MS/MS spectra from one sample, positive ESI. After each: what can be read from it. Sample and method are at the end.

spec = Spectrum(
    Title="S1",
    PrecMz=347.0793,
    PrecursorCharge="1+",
    ions=[(137.0250, 7, "C7H5O3+"), (150.0294, 7), (174.0674, 6), (184.0569, 4), (212.0467, 7), (229.0485, 7, "C13H9O4+ (C4H6O4 lost)"), (258.0528, 30), (259.0514, 5), (275.0480, 3), (286.0475, 33), (287.0509, 7), (303.0507, 6, "C15H11O7+ (C2H4O lost)"), (314.0422, 16), (315.0455, 5), (331.0401, 12), (332.0521, 13), (333.0531, 5), (347.0758, 100, "precursor")]
)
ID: Likely formula C17H14O8 ([M+H]+, ion C17H15O8+). (p = 0.95). It comes off at 2.6 min.

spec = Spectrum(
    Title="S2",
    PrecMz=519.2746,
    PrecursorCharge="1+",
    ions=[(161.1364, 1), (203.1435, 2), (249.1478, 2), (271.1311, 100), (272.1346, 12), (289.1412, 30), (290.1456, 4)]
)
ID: Ion formula C30H40NaO6+; adduct and structure open. (p = 0.99). It comes off at 3.1 min.

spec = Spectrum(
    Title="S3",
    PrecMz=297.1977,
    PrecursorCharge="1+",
    ions=[(124.1143, 7), (130.0649, 26, "C9H8N+ (C10H17NO lost)"), (144.0811, 11, "C10H10N+ (C9H15NO lost)"), (146.0601, 9, "C9H8NO+ (C10H17N lost)"), (156.0792, 3), (158.9709, 3), (168.0812, 9, "C12H10N+ (C7H15NO lost)"), (176.9839, 4), (182.0975, 7, "C13H12N+ (C6H13NO lost)"), (183.1046, 3), (196.1129, 5, "C14H14N+ (C5H11NO lost)"), (209.1202, 5), (210.1279, 5, "C15H16N+ (C4H9NO lost)"), (218.9754, 5), (236.9843, 10), (238.1618, 12, "C17H20N+ (C2H5NO lost)"), (280.1716, 4, "C19H22NO+ (NH3 lost)"), (297.1962, 100, "precursor")]
)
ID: Ion formula C19H25N2O+; adduct and structure open. (p = 0.92). It comes off at 3.0 min.

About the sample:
MS platform: Maxis II HD Bruker q-TOF
Run type: standard
Project: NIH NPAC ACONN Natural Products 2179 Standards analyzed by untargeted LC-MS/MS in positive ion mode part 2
